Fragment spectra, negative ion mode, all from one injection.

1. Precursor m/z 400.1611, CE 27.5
- over 60%: 59.014 [C2H3O2-],113.024 [C5H5O3-],191.056 [C7H11O6-],251.113 [C10H19O7-]
- 25 to 60%: 71.014 [C3H3O2-],89.024 [C3H5O3-],101.024 [C4H5O3-],161.046 [C6H9O5-]
- 5 to 25%: 61.988,73.029 [C3H5O2-],85.029 [C4H5O2-],87.009 [C3H3O3-],93.035 [C6H5O-],116.072 [C5H10NO2-],119.035 [C4H7O4-],173.045 [C7H9O5-],357.161,400.164 [C18H26NO9- (precursor)]
Result: Formula only (level 4): ion C18H26NO9-; adduct uncertain.

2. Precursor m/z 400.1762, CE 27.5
- over 60%: 97.029 [C5H5O2-]
- 25 to 60%: 400.176 [C22H26NO6- (precursor)]
- 5 to 25%: 69.035 [C4H5O-],121.030 [C7H5O2-],137.061 [C8H9O2-],356.187 [C21H26NO4-]
- up to 5%: 98.033,242.156,338.176
Result: Tentative composition C22H26NO6-. (p = 0.89).

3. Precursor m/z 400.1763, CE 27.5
- over 60%: 400.176 [C22H26NO6- (precursor)]
- 5 to 25%: 314.140 [C18H20NO4-]
- up to 5%: 55.019 [C3H3O-],59.014 [C2H3O2-],73.029 [C3H5O2-],109.030 [C6H5O2-],111.009 [C5H3O3-],113.025 [C5H5O3-],121.029 [C7H5O2-],123.045 [C7H7O2-],125.024 [C6H5O3-],138.032 [C7H6O3-•],140.011 [C6H4O4-•],166.027 [C8H6O4-•],168.043 [C8H8O4-•],270.149 [C17H20NO2-],341.108,356.187 [C21H26NO4-]
Result: Tentative composition C22H26NO6-. (p = 0.84).

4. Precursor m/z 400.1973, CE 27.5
- over 60%: 59.014 [C2H3O2-],71.014 [C3H3O2-]
- 25 to 60%: 73.029 [C3H5O2-],85.030 [C4H5O2-],89.024 [C3H5O3-],101.024 [C4H5O3-],161.046 [C6H9O5-]
- 5 to 25%: 61.988,113.024 [C5H5O3-],114.027,119.035 [C4H7O4-],144.184,173.045 [C7H9O5-],191.056 [C7H11O6-],239.118,269.716,356.181,385.141
Result: The ion is C19H30NO8-. (p = 0.98).

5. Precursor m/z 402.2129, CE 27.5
- over 60%: 169.087 [C9H13O3-],402.213 [C19H32NO8- (precursor)]
- 5 to 25%: 57.034 [C3H5O-],96.045 [C5H6NO-],200.093 [C9H14NO4-],210.114 [C11H16NO3-],220.134 [C13H18NO2-],266.140 [C14H20NO4-],370.187 [C18H28NO7-]
- up to 5%: 59.014 [C2H3O2-],71.014,85.029 [C4H5O2-],87.009 [C3H3O3-],97.029 [C5H5O2-],137.048,170.090,195.090,248.129
Result: The ion is C19H32NO8-. (p = 0.93).

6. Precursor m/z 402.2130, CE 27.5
- over 60%: 169.087 [C9H13O3-],402.213 [C19H32NO8- (precursor)]
- 5 to 25%: 57.034 [C3H5O-],59.014 [C2H3O2-],71.014 [C3H3O2-],85.029 [C4H5O2-],87.009 [C3H3O3-],96.046 [C5H6NO-],200.093 [C9H14NO4-],210.113 [C11H16NO3-],220.134 [C13H18NO2-],266.139 [C14H20NO4-],370.187 [C18H28NO7-]
- up to 5%: 113.024 [C5H5O3-],137.048,170.090,191.056 [C7H11O6-],248.129
Result: The ion is C19H32NO8-. (p = 0.93).

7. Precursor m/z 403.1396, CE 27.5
- over 60%: 343.118 [C19H19O6-],403.140 [C21H23O8- (precursor)]
- 25 to 60%: 328.095 [C18H16O6-•]
- 5 to 25%: 59.014 [C2H3O2-],133.030 [C8H5O2-],135.045 [C8H7O2-],138.032 [C7H6O3-•],139.004,147.045 [C9H7O2-],166.027,178.027 [C9H6O4-•],188.048 [C11H8O3-•],193.050 [C10H9O4-],306.074 [C15H14O7-•],313.072 [C17H13O6-],373.091,373.130 [C20H21O7-],388.116 [C20H20O8-•]
Result: The ion is C21H23O8-. Likely class: Furanoid lignans. (p = 1.00).

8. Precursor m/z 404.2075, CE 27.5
- over 60%: 404.208 [C22H30NO6- (precursor)]
- 5 to 25%: 115.040 [C5H7O3-],137.061 [C8H9O2-],184.098 [C9H14NO3-],386.197 [C22H28NO5-]
- up to 5%: 61.988,69.034 [C4H5O-],71.050 [C4H7O-],73.029 [C3H5O2-],83.050 [C5H7O-],97.030 [C5H5O2-],109.029 [C6H5O2-],119.086 [C9H11-],163.076 [C10H11O2-],166.087 [C9H12NO2-],342.208 [C21H28NO3-],360.218 [C21H30NO4-],376.176 [C20H26NO6-]
Result: The ion is C22H30NO6-. (p = 1.00).

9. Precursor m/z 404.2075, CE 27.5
- over 60%: 404.208 [C22H30NO6- (precursor)]
- 5 to 25%: 115.040 [C5H7O3-],137.061 [C8H9O2-],184.098 [C9H14NO3-],386.198 [C22H28NO5-]
- up to 5%: 61.988,71.050 [C4H7O-],73.029 [C3H5O2-],95.050 [C6H7O-],97.029 [C5H5O2-],111.045 [C6H7O2-],119.087 [C9H11-],122.097 [C8H12N-],145.102 [C11H13-],163.076 [C10H11O2-],166.087 [C9H12NO2-],286.181 [C18H24NO2-],342.207 [C21H28NO3-]
Result: The ion is C22H30NO6-. (p = 1.00).

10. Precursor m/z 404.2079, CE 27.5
- over 60%: 155.035 [C7H7O4-]
- 5 to 25%: 59.014 [C2H3O2-],67.019 [C4H3O-],95.014 [C5H3O2-],112.017 [C5H4O3-•],123.009,127.040 [C6H7O3-],140.012,222.150 [C13H20NO2-],328.192 [C20H26NO3-],404.205 [C22H30NO6- (precursor)]
- up to 5%: 55.019 [C3H3O-],71.014,89.025,144.006,156.038,262.181 [C16H24NO2-],276.161
Result: Tentative composition C22H30NO6-. (p = 0.84).

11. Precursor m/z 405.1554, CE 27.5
- over 60%: 150.032 [C8H6O3-•],165.056 [C9H9O3-]
- 25 to 60%: 149.024 [C8H5O3-],195.066 [C10H11O4-],207.103 [C12H15O3-],357.134 [C20H21O6-]
- 5 to 25%: 61.988,121.030 [C7H5O2-],122.037 [C7H6O2-•],161.025 [C9H5O3-],164.048,179.035 [C9H7O4-],180.043,194.058 [C10H10O4-•],209.082 [C11H13O4-],342.111,369.156
- up to 5%: 166.059
Result: The ion is C21H25O8-. (p = 1.00).

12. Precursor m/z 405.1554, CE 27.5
- over 60%: 150.032 [C8H6O3-•],165.056 [C9H9O3-],195.066 [C10H11O4-]
- 5 to 25%: 59.014 [C2H3O2-],61.988,122.037 [C7H6O2-•],149.024 [C8H5O3-],161.024 [C9H5O3-],179.035 [C9H7O4-],180.043,194.059 [C10H10O4-•],209.082 [C11H13O4-]
- up to 5%: 93.035,121.029 [C7H5O2-],151.036,164.048,166.059,176.048
Result: The ion is C21H25O8-. (p = 1.00).

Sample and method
Study organism: Stemona japonica
Instrument: Q Exactive
Title: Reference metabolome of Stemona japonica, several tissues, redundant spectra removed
